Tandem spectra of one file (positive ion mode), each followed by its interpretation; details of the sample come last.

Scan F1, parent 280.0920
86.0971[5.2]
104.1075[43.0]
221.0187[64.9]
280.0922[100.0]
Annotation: Best structure, with high confidence: Glycero-3-phosphocholine, C[N+](C)(C)CCOP(=O)([O-])OCC(O)CO (C8H20NO6P, [M+Na]+). Likely class: Glycerophospholipids. Estimated probability 0.98. It comes off at 88 s.
Assigned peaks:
  280.0922 C8H20NNaO6P+ (precursor)
  221.0187 C5H11NaO6P+ (piece *CCOP(=O)([O-])OCC(O)CO)
  104.1075 C5H14NO+ choline
  86.0971 C5H12N+
Ranked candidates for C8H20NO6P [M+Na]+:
  98% Glycero-3-phosphocholine, C[N+](C)(C)CCOP(=O)([O-])OCC(O)CO
  2% none of these

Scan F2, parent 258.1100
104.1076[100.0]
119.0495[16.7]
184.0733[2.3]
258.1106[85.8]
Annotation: The ion is C8H21NO6P+. Likely class: Glycerophospholipids. Estimated probability 0.99. It comes off at 119 s.
Assigned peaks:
  258.1106 C8H21NO6P+ (precursor)
  119.0495 C8H7O+
  104.1076 C5H14NO+

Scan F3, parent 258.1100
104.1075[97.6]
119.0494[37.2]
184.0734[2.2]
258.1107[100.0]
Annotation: The ion is C8H21NO6P+. Likely class: Glycerophospholipids. Estimated probability 0.94. It comes off at 130 s.
Assigned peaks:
  258.1107 C8H21NO6P+ (precursor)
  119.0494 C8H7O+
  104.1075 C5H14NO+

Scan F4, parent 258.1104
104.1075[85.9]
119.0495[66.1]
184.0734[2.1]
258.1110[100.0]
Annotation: The ion is C8H21NO6P+. Likely class: Glycerophospholipids. Estimated probability 0.98. It comes off at 140 s.
Assigned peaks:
  258.1110 C8H21NO6P+ (precursor)
  119.0495 C8H7O+
  104.1075 C5H14NO+

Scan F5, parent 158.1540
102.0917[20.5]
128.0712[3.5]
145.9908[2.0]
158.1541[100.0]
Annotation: Ion C9H20NO+, likely [M+H]+ of C9H19NO; structure open. Estimated probability 0.91. It comes off at 142 s.
Assigned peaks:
  158.1541 C9H20NO+ (precursor)
  102.0917 C5H12NO+

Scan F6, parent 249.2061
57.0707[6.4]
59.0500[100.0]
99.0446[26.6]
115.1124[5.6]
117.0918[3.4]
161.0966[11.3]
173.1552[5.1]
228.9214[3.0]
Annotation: Ion C13H29O4+, likely [M+H]+ of C13H28O4; structure open. Likely class: Organooxygen compounds. Estimated probability 0.96. It comes off at 142 s.
Assigned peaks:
  115.1124 C7H15O+
  99.0446 C5H7O2+
  59.0500 C3H7O+
  57.0707 C4H9+
Ranked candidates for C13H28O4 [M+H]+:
  11% Tri(propylene glycol) butyl ether, CCCCOCC(C)OCC(C)OCC(C)O
  4% 2-[2-(2-butoxypropoxy)propoxy]propan-1-ol, CCCCOC(C)COC(C)COC(C)CO
  3% 3-[3-(3-butoxypropoxy)propoxy]propan-1-ol, CCCCOCCCOCCCOCCCO
  82% none of these

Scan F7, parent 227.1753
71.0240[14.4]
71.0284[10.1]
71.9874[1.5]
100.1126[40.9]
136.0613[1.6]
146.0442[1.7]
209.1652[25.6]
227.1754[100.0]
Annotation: The ion is C12H23N2O2+. Estimated probability 0.95. It comes off at 162 s.
Assigned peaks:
  227.1754 C12H23N2O2+ (precursor)
  209.1652 C12H21N2O+
  100.1126 C6H14N+
  71.0240 C2H3N2O+

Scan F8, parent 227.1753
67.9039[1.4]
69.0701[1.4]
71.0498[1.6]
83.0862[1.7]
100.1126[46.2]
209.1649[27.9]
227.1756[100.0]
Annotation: The ion is C12H23N2O2+. Estimated probability 1.00. It comes off at 173 s.
Assigned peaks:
  227.1756 C12H23N2O2+ (precursor)
  209.1649 C12H21N2O+
  100.1126 C6H14N+

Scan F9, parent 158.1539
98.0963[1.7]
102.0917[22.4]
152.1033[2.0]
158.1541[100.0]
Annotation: Ion C9H20NO+, likely [M+H]+ of C9H19NO; structure open. Estimated probability 0.90. It comes off at 220 s.
Assigned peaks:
  158.1541 C9H20NO+ (precursor)
  102.0917 C5H12NO+
  98.0963 C6H12N+

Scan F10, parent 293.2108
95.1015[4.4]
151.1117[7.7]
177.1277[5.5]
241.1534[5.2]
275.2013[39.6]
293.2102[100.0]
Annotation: Ion C18H29O3+, likely [M+H]+ of C18H28O3; structure open. Estimated probability 0.89. It comes off at 222 s.
Assigned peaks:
  293.2102 C18H29O3+ (precursor)
  275.2013 C18H27O2+
  177.1277 C12H17O+
  151.1117 C10H15O+

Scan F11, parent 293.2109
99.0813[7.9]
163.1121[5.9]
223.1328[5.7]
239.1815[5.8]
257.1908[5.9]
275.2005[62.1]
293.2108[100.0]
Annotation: Ion C18H29O3+, likely [M+H]+ of C18H28O3; structure open. Estimated probability 0.84. It comes off at 240 s.
Assigned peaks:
  293.2108 C18H29O3+ (precursor)
  275.2005 C18H27O2+
  257.1908 C18H25O+
  223.1328 C13H19O3+
  163.1121 C11H15O+
  99.0813 C6H11O+

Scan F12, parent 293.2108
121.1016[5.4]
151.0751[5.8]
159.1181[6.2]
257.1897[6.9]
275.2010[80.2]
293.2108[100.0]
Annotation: Ion C18H29O3+, likely [M+H]+ of C18H28O3; structure open. Estimated probability 0.89. It comes off at 264 s.
Assigned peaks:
  293.2108 C18H29O3+ (precursor)
  275.2010 C18H27O2+
  257.1897 C18H25O+
  159.1181 C12H15+
  151.0751 C9H11O2+
  121.1016 C9H13+
Ranked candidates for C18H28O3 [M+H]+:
  12% FA 18:4+1O, CCC=CCC1C(=O)C=CC1CCCCCCCC(=O)O
  7% 8-[3-oxo-2-[(E)-pent-2-enyl]cyclopenten-1-yl]octanoic acid, CCC=CCC1=C(CCCCCCCC(=O)O)CCC1=O
  5% CC1C=CC2CCCCC2C1CCC1CC(O)CC(=O)O1
  76% none of these

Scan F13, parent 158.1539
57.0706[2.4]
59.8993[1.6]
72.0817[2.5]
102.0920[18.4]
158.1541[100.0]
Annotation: Ion C9H20NO+, likely [M+H]+ of C9H19NO; structure open. Estimated probability 0.90. It comes off at 276 s.
Assigned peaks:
  158.1541 C9H20NO+ (precursor)
  102.0920 C5H12NO+
  72.0817 C4H10N+
  57.0706 C4H9+
Ranked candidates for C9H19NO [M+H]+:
  30% N,N-dibutylformamide, CCCCN(C=O)CCCC
  6% N-tert-butyl-2,2-dimethylpropanamide, CC(C)(C)NC(=O)C(C)(C)C
  64% none of these

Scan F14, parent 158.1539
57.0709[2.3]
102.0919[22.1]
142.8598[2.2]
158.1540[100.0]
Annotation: Ion C9H20NO+, likely [M+H]+ of C9H19NO; structure open. Estimated probability 0.91. It comes off at 287 s.
Assigned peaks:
  158.1540 C9H20NO+ (precursor)
  102.0919 C5H12NO+
  57.0709 C4H9+
Ranked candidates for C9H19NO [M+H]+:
  15% N-tert-butyl-2,2-dimethylpropanamide, CC(C)(C)NC(=O)C(C)(C)C
  6% 3-(tert-butylamino)pentan-2-one, CCC(NC(C)(C)C)C(C)=O
  79% none of these

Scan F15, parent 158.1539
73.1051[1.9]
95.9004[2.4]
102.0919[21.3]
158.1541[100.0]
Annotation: Ion C9H20NO+, likely [M+H]+ of C9H19NO; structure open. Estimated probability 0.91. It comes off at 299 s.
Assigned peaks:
  158.1541 C9H20NO+ (precursor)
  102.0919 C5H12NO+

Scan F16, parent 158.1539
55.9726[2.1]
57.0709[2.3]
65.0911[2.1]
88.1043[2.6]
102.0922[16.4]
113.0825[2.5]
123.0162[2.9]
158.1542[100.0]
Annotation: Ion C9H20NO+, likely [M+H]+ of C9H19NO; structure open. Estimated probability 0.93. It comes off at 322 s.
Assigned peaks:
  158.1542 C9H20NO+ (precursor)
  102.0922 C5H12NO+
  57.0709 C4H9+
Ranked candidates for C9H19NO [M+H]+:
  33% N,N-dibutylformamide, CCCCN(C=O)CCCC
  6% N-tert-butyl-2,2-dimethylpropanamide, CC(C)(C)NC(=O)C(C)(C)C
  61% none of these

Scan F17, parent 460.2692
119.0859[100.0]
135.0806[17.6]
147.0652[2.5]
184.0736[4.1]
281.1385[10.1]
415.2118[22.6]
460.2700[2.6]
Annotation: Level 4: C26H38NO6+. It comes off at 330 s.
Assigned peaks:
  460.2700 C26H38NO6+ (precursor)
  415.2118 C24H31O6+
  281.1385 C15H21O5+
  135.0806 C9H11O+
  119.0859 C9H11+

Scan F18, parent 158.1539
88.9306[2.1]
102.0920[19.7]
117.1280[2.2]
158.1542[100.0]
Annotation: Ion C9H20NO+, likely [M+H]+ of C9H19NO; structure open. Estimated probability 0.91. It comes off at 389 s.
Assigned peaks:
  158.1542 C9H20NO+ (precursor)
  117.1280 C7H17O+
  102.0920 C5H12NO+

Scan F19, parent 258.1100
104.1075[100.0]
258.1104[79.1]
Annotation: The ion is C8H21NO6P+. Likely class: Glycerophospholipids. Estimated probability 0.92. It comes off at 405 s.
Assigned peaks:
  258.1104 C8H21NO6P+ (precursor)
  104.1075 C5H14NO+

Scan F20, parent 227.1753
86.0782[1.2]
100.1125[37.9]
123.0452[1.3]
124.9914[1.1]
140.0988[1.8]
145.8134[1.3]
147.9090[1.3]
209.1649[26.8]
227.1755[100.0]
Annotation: The ion is C12H23N2O2+. Estimated probability 0.96. It comes off at 409 s.
Assigned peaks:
  227.1755 C12H23N2O2+ (precursor)
  209.1649 C12H21N2O+
  100.1125 C6H14N+

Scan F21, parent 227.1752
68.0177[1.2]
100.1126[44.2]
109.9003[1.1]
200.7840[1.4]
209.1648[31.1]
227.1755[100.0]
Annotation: The ion is C12H23N2O2+. Estimated probability 0.98. It comes off at 420 s.
Assigned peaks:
  227.1755 C12H23N2O2+ (precursor)
  209.1648 C12H21N2O+
  100.1126 C6H14N+

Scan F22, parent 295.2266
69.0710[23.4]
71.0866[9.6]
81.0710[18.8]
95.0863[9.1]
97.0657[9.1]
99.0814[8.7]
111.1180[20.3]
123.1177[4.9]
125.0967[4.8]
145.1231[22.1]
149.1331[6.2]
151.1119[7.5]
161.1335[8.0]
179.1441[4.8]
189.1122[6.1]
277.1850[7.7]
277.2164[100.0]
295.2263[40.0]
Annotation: The ion is C18H31O3+. Estimated probability 0.99. It comes off at 426 s.
Assigned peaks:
  295.2263 C18H31O3+ (precursor)
  277.2164 C18H29O2+
  179.1441 C12H19O+
  161.1335 C12H17+
  151.1119 C10H15O+
  149.1331 C11H17+
  145.1231 C8H17O2+
  125.0967 C8H13O+
  123.1177 C9H15+
  111.1180 C8H15+
  99.0814 C6H11O+
  97.0657 C6H9O+
  95.0863 C7H11+
  81.0710 C6H9+
  71.0866 C5H11+
  69.0710 C5H9+

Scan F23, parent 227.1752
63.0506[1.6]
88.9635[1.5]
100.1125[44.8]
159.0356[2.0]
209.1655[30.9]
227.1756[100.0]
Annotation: Ion C12H23N2O2+, likely [M+H]+ of C12H22N2O2; structure open. Estimated probability 0.88. It comes off at 438 s.
Assigned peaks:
  227.1756 C12H23N2O2+ (precursor)
  209.1655 C12H21N2O+
  100.1125 C6H14N+

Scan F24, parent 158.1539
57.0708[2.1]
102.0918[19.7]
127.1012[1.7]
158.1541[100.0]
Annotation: Ion C9H20NO+, likely [M+H]+ of C9H19NO; structure open. Estimated probability 0.91. It comes off at 468 s.
Assigned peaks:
  158.1541 C9H20NO+ (precursor)
  102.0918 C5H12NO+
  57.0708 C4H9+
Ranked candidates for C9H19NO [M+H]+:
  13% N-tert-butyl-2,2-dimethylpropanamide, CC(C)(C)NC(=O)C(C)(C)C
  6% 3-(tert-butylamino)pentan-2-one, CCC(NC(C)(C)C)C(C)=O
  81% none of these

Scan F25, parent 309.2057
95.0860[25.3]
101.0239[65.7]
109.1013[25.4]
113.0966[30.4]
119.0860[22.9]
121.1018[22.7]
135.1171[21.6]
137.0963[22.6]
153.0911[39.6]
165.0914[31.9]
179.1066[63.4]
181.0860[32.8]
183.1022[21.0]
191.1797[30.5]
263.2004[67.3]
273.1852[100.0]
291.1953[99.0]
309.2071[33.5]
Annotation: The ion is C18H29O4+. Estimated probability 0.95. It comes off at 493 s.
Assigned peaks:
  309.2071 C18H29O4+ (precursor)
  291.1953 C18H27O3+
  273.1852 C18H25O2+
  263.2004 C17H27O2+
  191.1797 C14H23+
  183.1022 C10H15O3+
  181.0860 C10H13O3+
  179.1066 C11H15O2+
  165.0914 C10H13O2+
  153.0911 C9H13O2+
  137.0963 C9H13O+
  135.1171 C10H15+
  121.1018 C9H13+
  119.0860 C9H11+
  113.0966 C7H13O+
  109.1013 C8H13+
  101.0239 C4H5O3+
  95.0860 C7H11+

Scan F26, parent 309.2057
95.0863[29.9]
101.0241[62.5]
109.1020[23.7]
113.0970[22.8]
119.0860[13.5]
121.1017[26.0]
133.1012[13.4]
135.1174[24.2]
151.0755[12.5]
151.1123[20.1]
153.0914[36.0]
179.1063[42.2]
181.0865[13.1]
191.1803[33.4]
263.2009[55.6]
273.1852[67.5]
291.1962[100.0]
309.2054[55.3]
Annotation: The ion is C18H29O4+. Estimated probability 0.98. It comes off at 504 s.
Assigned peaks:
  309.2054 C18H29O4+ (precursor)
  291.1962 C18H27O3+
  273.1852 C18H25O2+
  263.2009 C17H27O2+
  191.1803 C14H23+
  181.0865 C10H13O3+
  179.1063 C11H15O2+
  153.0914 C9H13O2+
  151.1123 C10H15O+
  151.0755 C9H11O2+
  135.1174 C10H15+
  133.1012 C10H13+
  121.1017 C9H13+
  119.0860 C9H11+
  113.0970 C7H13O+
  109.1020 C8H13+
  101.0241 C4H5O3+
  95.0863 C7H11+

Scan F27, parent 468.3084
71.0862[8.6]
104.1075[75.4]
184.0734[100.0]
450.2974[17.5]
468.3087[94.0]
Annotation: Level 3: LPC 14:0 | C22H46NO7P | [M+H]+. It comes off at 520 s.
Assigned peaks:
  468.3087 C22H47NO7P+ (precursor)
  450.2974 C22H45NO6P+
  104.1075 C5H14NO+
  71.0862 C5H11+

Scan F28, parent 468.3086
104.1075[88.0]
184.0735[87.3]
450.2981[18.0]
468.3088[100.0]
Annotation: Lipid: LPC 14:0 (C22H46NO7P, [M+H]+). It comes off at 531 s.
Assigned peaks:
  468.3088 C22H47NO7P+ (precursor)
  450.2981 C22H45NO6P+
  104.1075 C5H14NO+

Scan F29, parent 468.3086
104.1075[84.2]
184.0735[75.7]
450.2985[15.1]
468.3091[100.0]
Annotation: The ion is C22H47NO7P+. Likely class: Glycerophospholipids. Estimated probability 1.00. It comes off at 552 s.
Assigned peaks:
  468.3091 C22H47NO7P+ (precursor)
  450.2985 C22H45NO6P+
  104.1075 C5H14NO+

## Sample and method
MS platform: Q Exactive
Run type: standard
Material: lipid standard mix
Method: reverse phase LC, Q Exactive, positive mode
Project: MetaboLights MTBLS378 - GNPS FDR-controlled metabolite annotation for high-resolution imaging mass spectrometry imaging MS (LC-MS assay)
